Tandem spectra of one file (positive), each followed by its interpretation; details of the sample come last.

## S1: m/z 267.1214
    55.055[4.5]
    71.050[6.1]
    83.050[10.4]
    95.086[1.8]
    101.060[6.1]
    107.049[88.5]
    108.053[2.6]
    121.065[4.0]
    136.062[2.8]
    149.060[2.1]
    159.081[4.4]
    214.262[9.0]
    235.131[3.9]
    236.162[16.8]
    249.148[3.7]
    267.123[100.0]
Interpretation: The ion is C14H19O5+. Elutes at 365 s. CE 40.
Assigned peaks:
  m/z 55.055 C4H7+
  m/z 71.050 C4H7O+ (loss of C10H12O4)
  m/z 83.050 C5H7O+ (loss of C9H12O4)
  m/z 101.060 C5H9O2+ (loss of C9H10O3)
  m/z 107.049 C7H7O+ (loss of C7H12O4)
  m/z 121.065 C8H9O+ (loss of C6H10O4)
  m/z 159.081 C11H11O+ (loss of C3H8O4)
  m/z 267.123 C14H19O5+ (precursor)

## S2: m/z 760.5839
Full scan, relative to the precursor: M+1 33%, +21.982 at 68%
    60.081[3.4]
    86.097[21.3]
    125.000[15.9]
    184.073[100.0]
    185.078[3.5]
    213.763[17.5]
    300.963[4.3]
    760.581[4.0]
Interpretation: [M+H]+ of PC 34:1, C42H82NO8P (rule-based lipid annotation). Elutes at 365 s. CE 40.
Assigned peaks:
  m/z 86.097 C5H12N+
  m/z 125.000 C2H6O4P+
  m/z 184.073 C5H15NO4P+
  m/z 760.581 C42H83NO8P+ (precursor)

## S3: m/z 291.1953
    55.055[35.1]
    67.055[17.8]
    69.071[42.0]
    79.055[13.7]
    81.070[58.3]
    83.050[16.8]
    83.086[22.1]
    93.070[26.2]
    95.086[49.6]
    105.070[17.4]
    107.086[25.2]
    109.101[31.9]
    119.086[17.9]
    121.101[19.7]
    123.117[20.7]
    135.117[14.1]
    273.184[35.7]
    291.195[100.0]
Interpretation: The ion is C18H27O3+. Elutes at 366 s. CE 40.
Assigned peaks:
  m/z 55.055 C4H7+
  m/z 67.055 C5H7+
  m/z 69.071 C5H9+
  m/z 79.055 C6H7+
  m/z 81.070 C6H9+
  m/z 83.050 C5H7O+
  m/z 83.086 C6H11+
  m/z 93.070 C7H9+ (loss of C11H18O3)
  m/z 95.086 C7H11+ (loss of C11H16O3)
  m/z 105.070 C8H9+ (loss of C10H18O3)
  m/z 107.086 C8H11+ (loss of C10H16O3)
  m/z 109.101 C8H13+ (loss of C10H14O3)
  m/z 119.086 C9H11+ (loss of C9H16O3)
  m/z 121.101 C9H13+ (loss of C9H14O3)
  m/z 123.117 C9H15+ (loss of C9H12O3)
  m/z 135.117 C10H15+ (loss of C8H12O3)
  m/z 273.184 C18H25O2+ (loss of H2O)
  m/z 291.195 C18H27O3+ (precursor)

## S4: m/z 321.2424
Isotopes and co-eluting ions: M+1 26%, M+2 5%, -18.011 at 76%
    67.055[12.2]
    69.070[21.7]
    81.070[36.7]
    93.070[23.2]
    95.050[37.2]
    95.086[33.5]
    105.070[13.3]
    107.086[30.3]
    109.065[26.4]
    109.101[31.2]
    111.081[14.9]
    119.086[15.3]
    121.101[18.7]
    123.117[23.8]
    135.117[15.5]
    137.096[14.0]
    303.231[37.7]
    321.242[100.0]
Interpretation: The ion is C20H33O3+. Elutes at 366 s. CE 40.
Assigned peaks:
  m/z 67.055 C5H7+
  m/z 69.070 C5H9+
  m/z 81.070 C6H9+
  m/z 93.070 C7H9+
  m/z 95.050 C6H7O+
  m/z 95.086 C7H11+
  m/z 105.070 C8H9+
  m/z 107.086 C8H11+
  m/z 109.065 C7H9O+
  m/z 109.101 C8H13+
  m/z 111.081 C7H11O+
  m/z 119.086 C9H11+
  m/z 121.101 C9H13+
  m/z 123.117 C9H15+ (loss of C11H18O3)
  m/z 135.117 C10H15+ (loss of C10H18O3)
  m/z 137.096 C9H13O+ (loss of C11H20O2)
  m/z 303.231 C20H31O2+ (loss of H2O)
  m/z 321.242 C20H33O3+ (precursor)

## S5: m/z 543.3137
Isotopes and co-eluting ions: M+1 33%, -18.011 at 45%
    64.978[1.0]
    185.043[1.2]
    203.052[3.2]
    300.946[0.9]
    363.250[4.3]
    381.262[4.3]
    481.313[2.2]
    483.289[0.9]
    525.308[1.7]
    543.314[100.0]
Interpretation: Likely formula C26H48O10 ([M+Na]+, ion C26H48NaO10+). Elutes at 367 s. CE 40.
Assigned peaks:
  m/z 185.043 C6H10NaO5+
  m/z 203.052 C6H12NaO6+
  m/z 363.250 C20H36NaO4+ (loss of C6H12O6)
  m/z 381.262 C20H38NaO5+ (loss of C6H10O5)
  m/z 481.313 C25H46NaO7+ (loss of CH2O3)
  m/z 543.314 C26H48NaO10+ (precursor)

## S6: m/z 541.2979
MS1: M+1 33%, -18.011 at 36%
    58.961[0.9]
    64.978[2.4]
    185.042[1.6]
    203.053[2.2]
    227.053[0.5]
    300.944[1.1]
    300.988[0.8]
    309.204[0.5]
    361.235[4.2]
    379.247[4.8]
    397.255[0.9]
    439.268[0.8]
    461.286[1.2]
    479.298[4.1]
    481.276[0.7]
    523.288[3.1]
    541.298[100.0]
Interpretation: Likely formula C26H46O10 ([M+Na]+, ion C26H46NaO10+). Elutes at 367 s. CE 40.
Assigned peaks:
  m/z 185.042 C6H10NaO5+
  m/z 203.053 C6H12NaO6+
  m/z 227.053 C8H12NaO6+
  m/z 309.204 C16H30NaO4+
  m/z 361.235 C20H34NaO4+ (loss of C6H12O6)
  m/z 379.247 C20H36NaO5+ (loss of C6H10O5)
  m/z 397.255 C20H38NaO6+ (loss of C6H8O4)
  m/z 439.268 C22H40NaO7+ (loss of C4H6O3)
  m/z 461.286 C25H42NaO6+ (loss of CH4O4)
  m/z 479.298 C25H44NaO7+ (loss of CH2O3)
  m/z 481.276 C24H42NaO8+ (loss of C2H4O2)
  m/z 523.288 C26H44NaO9+ (loss of H2O)
  m/z 541.298 C26H46NaO10+ (precursor)

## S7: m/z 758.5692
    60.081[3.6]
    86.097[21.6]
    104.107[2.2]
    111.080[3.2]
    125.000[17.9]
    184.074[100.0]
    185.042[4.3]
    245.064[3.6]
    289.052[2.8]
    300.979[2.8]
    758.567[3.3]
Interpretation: Lipid PC 34:2 (C42H80NO8P, [M+H]+); chains and positions are not fixed. Elutes at 368 s. CE 40.
Assigned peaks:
  m/z 86.097 C5H12N+
  m/z 125.000 C2H6O4P+
  m/z 184.074 C5H15NO4P+
  m/z 758.567 C42H81NO8P+ (precursor)

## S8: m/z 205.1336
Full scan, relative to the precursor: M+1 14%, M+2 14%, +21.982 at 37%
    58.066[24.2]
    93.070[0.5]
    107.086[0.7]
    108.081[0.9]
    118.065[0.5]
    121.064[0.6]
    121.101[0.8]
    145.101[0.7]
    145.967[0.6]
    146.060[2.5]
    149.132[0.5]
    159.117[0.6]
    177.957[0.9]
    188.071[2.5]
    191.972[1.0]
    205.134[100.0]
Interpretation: Likely formula C12H16N2O ([M+H]+, ion C12H17N2O+). Elutes at 369 s. CE 40.
Possible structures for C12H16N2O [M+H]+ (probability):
  17% N-Methylcytisine, CN1CC2CC(C1)c1cccc(=O)n1C2
  83% other
Assigned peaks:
  m/z 58.066 C3H8N+ (loss of C9H9NO)
  m/z 146.060 C9H8NO+ (loss of C3H9N)
  m/z 205.134 C12H17N2O+ (precursor)

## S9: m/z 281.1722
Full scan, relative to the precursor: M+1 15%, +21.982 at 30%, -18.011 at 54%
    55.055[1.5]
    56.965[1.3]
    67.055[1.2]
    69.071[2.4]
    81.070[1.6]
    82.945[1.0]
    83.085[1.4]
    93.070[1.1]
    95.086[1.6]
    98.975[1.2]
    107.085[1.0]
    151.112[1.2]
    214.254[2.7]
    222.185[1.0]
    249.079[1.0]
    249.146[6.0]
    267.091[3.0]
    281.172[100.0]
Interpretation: Likely formula C14H26O4 ([M+Na]+, ion C14H26NaO4+). Elutes at 369 s. CE 40.
Possible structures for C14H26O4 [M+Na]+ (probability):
  8% Tetradecanedioic acid, O=C(O)CCCCCCCCCCCCC(=O)O
  92% other
Assigned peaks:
  m/z 55.055 C4H7+
  m/z 67.055 C5H7+
  m/z 69.071 C5H9+
  m/z 81.070 C6H9+
  m/z 83.085 C6H11+ (loss of C8H15NaO4)
  m/z 93.070 C7H9+ (loss of C7H17NaO4)
  m/z 95.086 C7H11+ (loss of C7H15NaO4)
  m/z 107.085 C8H11+ (loss of C6H15NaO4)
  m/z 151.112 C10H15O+ (loss of C4H11NaO3)
  m/z 249.146 C13H22NaO3+ (loss of CH4O)
  m/z 281.172 C14H26NaO4+ (precursor)

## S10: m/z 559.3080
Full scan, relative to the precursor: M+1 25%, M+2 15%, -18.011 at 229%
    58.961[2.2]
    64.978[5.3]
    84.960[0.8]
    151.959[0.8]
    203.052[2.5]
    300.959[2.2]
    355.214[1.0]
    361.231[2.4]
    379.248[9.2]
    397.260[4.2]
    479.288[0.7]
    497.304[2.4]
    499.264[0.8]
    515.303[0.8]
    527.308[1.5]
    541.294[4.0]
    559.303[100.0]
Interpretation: Not annotated. Elutes at 369 s. CE 40.

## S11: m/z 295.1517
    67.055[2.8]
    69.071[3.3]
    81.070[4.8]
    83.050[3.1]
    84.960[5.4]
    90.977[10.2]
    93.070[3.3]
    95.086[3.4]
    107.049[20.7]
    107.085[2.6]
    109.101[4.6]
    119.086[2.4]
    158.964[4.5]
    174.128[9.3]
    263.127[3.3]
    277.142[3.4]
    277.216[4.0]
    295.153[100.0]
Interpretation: Likely formula C14H24O5 ([M+Na]+, ion C14H24NaO5+). Elutes at 371 s. CE 40.
Assigned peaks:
  m/z 67.055 C5H7+
  m/z 69.071 C5H9+
  m/z 81.070 C6H9+
  m/z 83.050 C5H7O+
  m/z 93.070 C7H9+
  m/z 95.086 C7H11+
  m/z 107.049 C7H7O+ (loss of C7H17NaO4)
  m/z 107.085 C8H11+ (loss of C6H13NaO5)
  m/z 109.101 C8H13+ (loss of C6H11NaO5)
  m/z 119.086 C9H11+ (loss of C5H13NaO5)
  m/z 263.127 C13H20NaO4+ (loss of CH4O)
  m/z 277.142 C14H22NaO4+ (loss of H2O)
  m/z 295.153 C14H24NaO5+ (precursor)

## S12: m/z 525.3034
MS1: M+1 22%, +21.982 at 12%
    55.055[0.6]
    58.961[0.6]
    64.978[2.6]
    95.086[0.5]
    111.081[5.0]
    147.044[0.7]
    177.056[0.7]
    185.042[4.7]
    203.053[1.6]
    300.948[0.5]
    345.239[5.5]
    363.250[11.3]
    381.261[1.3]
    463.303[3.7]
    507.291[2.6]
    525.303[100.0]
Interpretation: Likely formula C26H46O9 ([M+Na]+, ion C26H46NaO9+). Elutes at 371 s. CE 40.
Assigned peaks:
  m/z 55.055 C4H7+
  m/z 95.086 C7H11+
  m/z 111.081 C7H11O+
  m/z 147.044 C9H7O2+
  m/z 177.056 C10H9O3+
  m/z 185.042 C6H10NaO5+
  m/z 203.053 C6H12NaO6+
  m/z 345.239 C20H34NaO3+ (loss of C6H12O6)
  m/z 363.250 C20H36NaO4+ (loss of C6H10O5)
  m/z 381.261 C20H38NaO5+ (loss of C6H8O4)
  m/z 463.303 C25H44NaO6+ (loss of CH2O3)
  m/z 525.303 C26H46NaO9+ (precursor)

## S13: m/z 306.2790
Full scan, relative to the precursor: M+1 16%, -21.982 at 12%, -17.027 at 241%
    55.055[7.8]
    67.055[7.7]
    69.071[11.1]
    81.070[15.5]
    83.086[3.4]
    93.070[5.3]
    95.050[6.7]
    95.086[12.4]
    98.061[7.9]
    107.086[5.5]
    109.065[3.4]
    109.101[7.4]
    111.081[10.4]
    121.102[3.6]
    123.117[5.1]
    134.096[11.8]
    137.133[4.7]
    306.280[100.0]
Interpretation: Best ion formula, uncertain: C20H36NO+. Elutes at 371 s. CE 40.
Assigned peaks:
  m/z 55.055 C4H7+
  m/z 67.055 C5H7+
  m/z 69.071 C5H9+
  m/z 81.070 C6H9+
  m/z 83.086 C6H11+
  m/z 93.070 C7H9+
  m/z 95.050 C6H7O+
  m/z 95.086 C7H11+
  m/z 98.061 C5H8NO+
  m/z 107.086 C8H11+ (loss of C12H25NO)
  m/z 109.065 C7H9O+ (loss of C13H27N)
  m/z 109.101 C8H13+ (loss of C12H23NO)
  m/z 111.081 C7H11O+ (loss of C13H25N)
  m/z 121.102 C9H13+ (loss of C11H23NO)
  m/z 123.117 C9H15+ (loss of C11H21NO)
  m/z 134.096 C9H12N+ (loss of C11H24O)
  m/z 137.133 C10H17+ (loss of C10H19NO)
  m/z 306.280 C20H36NO+ (precursor)

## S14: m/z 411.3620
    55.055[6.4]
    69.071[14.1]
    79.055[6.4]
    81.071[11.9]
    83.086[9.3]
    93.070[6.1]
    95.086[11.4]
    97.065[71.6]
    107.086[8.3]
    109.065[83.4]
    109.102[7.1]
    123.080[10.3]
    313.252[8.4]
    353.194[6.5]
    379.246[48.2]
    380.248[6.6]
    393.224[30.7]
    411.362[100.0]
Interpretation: Likely formula C29H46O ([M+H]+, ion C29H47O+). Elutes at 373 s. CE 40.
Possible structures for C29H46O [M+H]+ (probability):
  13% Stigmasta-4,22-dien-3-one, CCC(C=CC(C)C1CCC2C3CCC4=CC(=O)CCC4(C)C3CCC12C)C(C)C
  87% other
Assigned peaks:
  m/z 55.055 C4H7+
  m/z 69.071 C5H9+
  m/z 79.055 C6H7+
  m/z 81.071 C6H9+
  m/z 83.086 C6H11+
  m/z 93.070 C7H9+
  m/z 95.086 C7H11+
  m/z 97.065 C6H9O+
  m/z 107.086 C8H11+
  m/z 109.065 C7H9O+
  m/z 109.102 C8H13+
  m/z 123.080 C8H11O+
  m/z 313.252 C22H33O+ (loss of C7H14)
  m/z 411.362 C29H47O+ (precursor)

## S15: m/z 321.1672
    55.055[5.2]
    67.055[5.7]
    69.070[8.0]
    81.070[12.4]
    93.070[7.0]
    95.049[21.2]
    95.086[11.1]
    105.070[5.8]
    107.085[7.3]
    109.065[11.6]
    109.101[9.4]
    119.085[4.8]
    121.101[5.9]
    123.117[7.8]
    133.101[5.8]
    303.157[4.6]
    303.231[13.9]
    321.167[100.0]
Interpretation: Likely formula C16H26O5 ([M+Na]+, ion C16H26NaO5+). Elutes at 373 s. CE 40.
Assigned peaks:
  m/z 55.055 C4H7+
  m/z 67.055 C5H7+
  m/z 69.070 C5H9+
  m/z 81.070 C6H9+
  m/z 93.070 C7H9+
  m/z 95.049 C6H7O+
  m/z 95.086 C7H11+
  m/z 105.070 C8H9+
  m/z 107.085 C8H11+
  m/z 109.065 C7H9O+
  m/z 109.101 C8H13+
  m/z 119.085 C9H11+
  m/z 121.101 C9H13+
  m/z 123.117 C9H15+ (loss of C7H11NaO5)
  m/z 133.101 C10H13+ (loss of C6H13NaO5)
  m/z 303.157 C16H24NaO4+ (loss of H2O)
  m/z 321.167 C16H26NaO5+ (precursor)

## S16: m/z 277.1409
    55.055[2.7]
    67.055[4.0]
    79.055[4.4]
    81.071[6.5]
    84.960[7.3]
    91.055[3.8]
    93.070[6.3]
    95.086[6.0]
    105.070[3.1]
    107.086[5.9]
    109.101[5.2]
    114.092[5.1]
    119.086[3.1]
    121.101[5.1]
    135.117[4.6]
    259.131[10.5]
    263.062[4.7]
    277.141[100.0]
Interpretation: Likely formula C14H22O4 ([M+Na]+, ion C14H22NaO4+). Elutes at 375 s. CE 40.
Assigned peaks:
  m/z 55.055 C4H7+
  m/z 67.055 C5H7+
  m/z 79.055 C6H7+ (loss of C8H15NaO4)
  m/z 81.071 C6H9+ (loss of C8H13NaO4)
  m/z 91.055 C7H7+ (loss of C7H15NaO4)
  m/z 93.070 C7H9+ (loss of C7H13NaO4)
  m/z 95.086 C7H11+ (loss of C7H11NaO4)
  m/z 105.070 C8H9+ (loss of C6H13NaO4)
  m/z 107.086 C8H11+ (loss of C6H11NaO4)
  m/z 109.101 C8H13+ (loss of C6H9NaO4)
  m/z 119.086 C9H11+ (loss of C5H11NaO4)
  m/z 121.101 C9H13+ (loss of C5H9NaO4)
  m/z 135.117 C10H15+ (loss of C4H7NaO4)
  m/z 259.131 C14H20NaO3+ (loss of H2O)
  m/z 277.141 C14H22NaO4+ (precursor)

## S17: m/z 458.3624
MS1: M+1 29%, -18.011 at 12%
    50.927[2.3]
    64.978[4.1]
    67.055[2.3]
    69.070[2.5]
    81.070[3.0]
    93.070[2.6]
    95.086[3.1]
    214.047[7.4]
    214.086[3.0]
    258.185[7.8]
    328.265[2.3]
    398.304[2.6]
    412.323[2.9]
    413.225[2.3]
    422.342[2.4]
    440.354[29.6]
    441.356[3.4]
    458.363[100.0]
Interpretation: The ion is C29H48NO3+. Elutes at 376 s. CE 40.
Assigned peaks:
  m/z 67.055 C5H7+
  m/z 69.070 C5H9+
  m/z 81.070 C6H9+
  m/z 93.070 C7H9+
  m/z 95.086 C7H11+
  m/z 214.086 C13H12NO2+
  m/z 258.185 C17H24NO+
  m/z 328.265 C22H34NO+ (loss of C7H14O2)
  m/z 412.323 C27H42NO2+ (loss of C2H6O)
  m/z 422.342 C29H44NO+ (loss of 2 H2O)
  m/z 440.354 C29H46NO2+ (loss of H2O)
  m/z 458.363 C29H48NO3+ (precursor)

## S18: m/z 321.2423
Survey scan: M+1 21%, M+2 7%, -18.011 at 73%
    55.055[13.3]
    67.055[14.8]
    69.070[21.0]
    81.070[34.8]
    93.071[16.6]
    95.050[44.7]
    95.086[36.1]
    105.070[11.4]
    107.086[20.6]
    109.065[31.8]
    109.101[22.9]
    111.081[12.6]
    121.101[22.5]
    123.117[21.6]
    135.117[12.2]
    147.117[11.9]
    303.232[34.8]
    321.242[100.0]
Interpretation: The ion is C20H33O3+. Elutes at 377 s. CE 40.
Assigned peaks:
  m/z 55.055 C4H7+
  m/z 67.055 C5H7+
  m/z 69.070 C5H9+
  m/z 81.070 C6H9+
  m/z 93.071 C7H9+
  m/z 95.050 C6H7O+
  m/z 95.086 C7H11+
  m/z 105.070 C8H9+
  m/z 107.086 C8H11+
  m/z 109.065 C7H9O+
  m/z 109.101 C8H13+
  m/z 111.081 C7H11O+
  m/z 121.101 C9H13+
  m/z 123.117 C9H15+ (loss of C11H18O3)
  m/z 135.117 C10H15+ (loss of C10H18O3)
  m/z 147.117 C11H15+ (loss of C9H18O3)
  m/z 303.232 C20H31O2+ (loss of H2O)
  m/z 321.242 C20H33O3+ (precursor)

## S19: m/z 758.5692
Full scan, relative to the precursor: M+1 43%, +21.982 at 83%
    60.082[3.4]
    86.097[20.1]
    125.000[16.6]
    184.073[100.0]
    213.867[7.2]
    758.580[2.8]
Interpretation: Level 3: PC 34:2 | C42H80NO8P | [M+H]+. Elutes at 378 s. CE 40.
Assigned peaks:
  m/z 86.097 C5H12N+
  m/z 125.000 C2H6O4P+
  m/z 184.073 C5H15NO4P+
  m/z 758.580 C42H81NO8P+ (precursor)

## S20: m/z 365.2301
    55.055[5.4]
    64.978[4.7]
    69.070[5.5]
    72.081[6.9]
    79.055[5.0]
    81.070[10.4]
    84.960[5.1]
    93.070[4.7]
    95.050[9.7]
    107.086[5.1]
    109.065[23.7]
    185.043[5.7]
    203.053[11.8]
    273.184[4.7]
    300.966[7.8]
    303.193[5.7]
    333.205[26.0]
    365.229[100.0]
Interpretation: The ion is C19H34NaO5+. Another ion of the same compound would help confirm this. Elutes at 379 s. CE 40.
Assigned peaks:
  m/z 55.055 C4H7+
  m/z 69.070 C5H9+
  m/z 79.055 C6H7+
  m/z 81.070 C6H9+
  m/z 93.070 C7H9+
  m/z 95.050 C6H7O+
  m/z 107.086 C8H11+
  m/z 109.065 C7H9O+
  m/z 185.043 C6H10NaO5+ (loss of C13H24)
  m/z 303.193 C17H28NaO3+ (loss of C2H6O2)
  m/z 333.205 C18H30NaO4+ (loss of CH4O)
  m/z 365.229 C19H34NaO5+ (precursor)

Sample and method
Organism: Triticum aestivum
Instrument: Thermo Q Exactive HF-X Orbitrap
Method: positive polarity, C18
Extract: 80% methanol
Material: grain
Strain: Zhengmai 7698
Sample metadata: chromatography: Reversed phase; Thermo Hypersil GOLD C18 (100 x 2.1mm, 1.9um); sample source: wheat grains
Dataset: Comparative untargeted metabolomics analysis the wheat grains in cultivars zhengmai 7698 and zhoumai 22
